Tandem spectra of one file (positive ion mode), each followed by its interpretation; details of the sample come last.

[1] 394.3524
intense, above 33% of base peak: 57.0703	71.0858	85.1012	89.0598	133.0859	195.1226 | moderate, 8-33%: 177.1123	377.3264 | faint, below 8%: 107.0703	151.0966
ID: C21H48NO5+; most likely C21H44O5 as [M+NH4]+. No structure assigned. Class: Organooxygen compounds. It comes off at 7.1 min.
Candidates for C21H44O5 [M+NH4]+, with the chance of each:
2-[2-[2-(2-tridecoxyethoxy)ethoxy]ethoxy]ethanol, CCCCCCCCCCCCCOCCOCCOCCOCCO: 0.30
2-[2-[2-[2-(11-methyldodecoxy)ethoxy]ethoxy]ethoxy]ethanol, CC(C)CCCCCCCCCCOCCOCCOCCOCCO: 0.05
something else: 0.65
Peak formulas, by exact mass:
m/z 377.3264 C21H45O5+ loss of NH3
m/z 195.1226 C8H19O5+ loss of C13H29N
m/z 151.0966 C6H15O4+
m/z 107.0703 C4H11O3+
m/z 85.1012 C6H13+
m/z 71.0858 C5H11+
m/z 57.0703 C4H9+

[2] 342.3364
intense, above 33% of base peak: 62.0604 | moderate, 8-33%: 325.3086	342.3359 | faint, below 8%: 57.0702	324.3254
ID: NAE 19:0, C21H43NO2, [M+H]+; N-acylethanolamine by its class-specific fragments. It comes off at 8.4 min.
Peak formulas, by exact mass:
m/z 342.3359 precursor
m/z 325.3086 C21H41O2+ loss of NH3
m/z 324.3254 C21H42NO+ loss of H2O
m/z 62.0604 C2H8NO+
m/z 57.0702 C4H9+

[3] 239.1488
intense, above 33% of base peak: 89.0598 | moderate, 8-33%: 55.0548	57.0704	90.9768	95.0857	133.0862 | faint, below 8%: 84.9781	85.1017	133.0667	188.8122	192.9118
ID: Ion formula C10H23O6+; adduct and structure open. Class: Organooxygen compounds. May be an in-source fragment. It comes off at 7.2 min.
Peak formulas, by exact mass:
m/z 133.0862 C6H13O3+ loss of C4H10O3
m/z 95.0857 C7H11+ loss of C3H12O6
m/z 89.0598 C4H9O2+ loss of C6H14O4
m/z 85.1017 C6H13+ loss of C4H10O6
m/z 57.0704 C4H9+ loss of C6H14O6
m/z 55.0548 C4H7+ loss of C6H16O6

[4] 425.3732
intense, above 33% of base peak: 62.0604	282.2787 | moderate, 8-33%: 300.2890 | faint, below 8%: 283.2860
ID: C25H49N2O3+; most likely C25H48N2O3 as [M+H]+. No structure assigned. It comes off at 8.5 min.
Peak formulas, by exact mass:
m/z 300.2890 C18H38NO2+ loss of C7H11NO
m/z 282.2787 C18H36NO+ loss of C7H13NO2
m/z 62.0604 C2H8NO+

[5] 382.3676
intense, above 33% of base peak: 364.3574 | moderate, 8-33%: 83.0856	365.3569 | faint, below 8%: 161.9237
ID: C24H48NO2+; most likely C24H47NO2 as [M+H]+. No structure assigned. It comes off at 7.7 min.
Candidates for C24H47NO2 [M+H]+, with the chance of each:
N-cyclohexyl-12-hydroxyoctadecanamide, CCCCCCC(O)CCCCCCCCCCC(=O)NC1CCCCC1: 0.39
N-(6-hydroxyhexyl)octadec-9-enamide, CCCCCCCCC=CCCCCCCCC(=O)NCCCCCCO: 0.04
something else: 0.57
Peak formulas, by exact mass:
m/z 364.3574 C24H46NO+ loss of H2O
m/z 83.0856 C6H11+

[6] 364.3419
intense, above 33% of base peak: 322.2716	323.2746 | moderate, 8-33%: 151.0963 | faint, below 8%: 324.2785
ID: Unknown. It comes off at 7.3 min.

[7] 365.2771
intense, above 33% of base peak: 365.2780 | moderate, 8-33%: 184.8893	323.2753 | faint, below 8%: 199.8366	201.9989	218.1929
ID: Unknown. It comes off at 7.2 min.

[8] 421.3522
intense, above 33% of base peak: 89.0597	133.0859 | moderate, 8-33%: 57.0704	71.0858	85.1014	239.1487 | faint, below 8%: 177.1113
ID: C23H49O6+; most likely C23H48O6 as [M+H]+. No structure assigned. Class: Organooxygen compounds. It comes off at 7.5 min.
Candidates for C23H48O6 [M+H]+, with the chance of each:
2-[2-[2-[2-(2-tridecoxyethoxy)ethoxy]ethoxy]ethoxy]ethanol, CCCCCCCCCCCCCOCCOCCOCCOCCOCCO: 0.16
CCCCCCCCCCCC(C)OCCOCCOCCOCCOCCO (in silico): 0.08
something else: 0.76
Peak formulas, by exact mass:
m/z 239.1487 C10H23O6+ loss of C13H26
m/z 85.1014 C6H13+
m/z 71.0858 C5H11+
m/z 57.0704 C4H9+

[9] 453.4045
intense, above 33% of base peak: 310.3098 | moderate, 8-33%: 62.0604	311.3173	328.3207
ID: Level 4: C27H52N2O3 | [M+H]+. It comes off at 9.1 min.
Peak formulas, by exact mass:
m/z 328.3207 C20H42NO2+ loss of C7H11NO
m/z 310.3098 C20H40NO+ loss of C7H13NO2
m/z 62.0604 C2H8NO+

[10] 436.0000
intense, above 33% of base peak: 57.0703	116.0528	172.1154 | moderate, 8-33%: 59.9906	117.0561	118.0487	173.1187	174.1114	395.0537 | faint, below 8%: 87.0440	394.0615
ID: Unassigned. It comes off at 8.0 min.

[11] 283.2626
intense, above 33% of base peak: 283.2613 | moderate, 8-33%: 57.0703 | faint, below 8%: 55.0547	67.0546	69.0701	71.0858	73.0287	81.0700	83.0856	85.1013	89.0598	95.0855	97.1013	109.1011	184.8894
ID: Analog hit: FA 20:0 | [M+H]+ | delta -30.0470 | -C2H6. Ion C18H35O2+, neutral C18H34O2. It comes off at 7.3 min.
Peak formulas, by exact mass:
m/z 283.2613 precursor
m/z 97.1013 C7H13+ loss of C11H22O2
m/z 95.0855 C7H11+ loss of C11H24O2
m/z 85.1013 C6H13+ loss of C12H22O2
m/z 83.0856 C6H11+
m/z 81.0700 C6H9+
m/z 73.0287 C3H5O2+
m/z 71.0858 C5H11+
m/z 69.0701 C5H9+
m/z 67.0546 C5H7+
m/z 57.0703 C4H9+
m/z 55.0547 C4H7+

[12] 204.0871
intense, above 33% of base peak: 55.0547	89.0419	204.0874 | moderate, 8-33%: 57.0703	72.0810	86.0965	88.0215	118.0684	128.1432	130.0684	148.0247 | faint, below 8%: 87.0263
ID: Ion formula C9H18NS2+; adduct and structure open. It comes off at 8.0 min.
Peak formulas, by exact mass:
m/z 204.0874 precursor
m/z 148.0247 C5H10NS2+ loss of C4H8
m/z 130.0684 C6H12NS+ loss of C3H6S
m/z 128.1432 C8H18N+ loss of CS2
m/z 118.0684 C5H12NS+ loss of C4H6S
m/z 89.0419 C4H9S+ loss of C5H9NS
m/z 88.0215 C3H6NS+ loss of C6H12S
m/z 87.0263 C4H7S+ loss of C5H11NS
m/z 86.0965 C5H12N+ loss of C4H6S2
m/z 72.0810 C4H10N+ loss of C5H8S2
m/z 57.0703 C4H9+ loss of C5H9NS2
m/z 55.0547 C4H7+ loss of C5H11NS2

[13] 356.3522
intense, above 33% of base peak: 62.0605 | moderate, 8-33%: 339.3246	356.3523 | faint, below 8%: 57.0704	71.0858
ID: N-acylethanolamine; NAE 20:0; C22H45NO2; [M+H]+. It comes off at 8.7 min.
Peak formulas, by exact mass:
m/z 356.3523 precursor
m/z 339.3246 C22H43O2+ loss of NH3
m/z 71.0858 C5H11+
m/z 62.0605 C2H8NO+
m/z 57.0704 C4H9+

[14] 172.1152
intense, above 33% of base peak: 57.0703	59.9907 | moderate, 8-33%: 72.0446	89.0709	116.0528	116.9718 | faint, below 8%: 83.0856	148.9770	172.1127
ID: C9H18NS+; most likely C9H17NS as [M+H]+. No structure assigned. It comes off at 8.5 min.
Candidates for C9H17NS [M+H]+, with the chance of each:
1-isothiocyanato-2,4,4-trimethylpentane, CC(CN=C=S)CC(C)(C)C: 0.12
1-isothiocyanatooctane, CCCCCCCCN=C=S: 0.11
CC(C)CCCCCN=C=S (in silico): 0.09
1-isothiocyanato-2-methylheptane, CCCCCC(C)CN=C=S: 0.03
something else: 0.65
Peak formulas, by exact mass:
m/z 116.0528 C5H10NS+ loss of C4H8
m/z 83.0856 C6H11+ loss of C3H7NS
m/z 59.9907 CH2NS+ loss of C8H16
m/z 57.0703 C4H9+ loss of C5H9NS

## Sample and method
Instrument: Q Exactive
Run type: blank
Dataset: ONR Primary - Rat - fecal
Keywords: ONR, Stool, metabolomics, sleep, GNPS
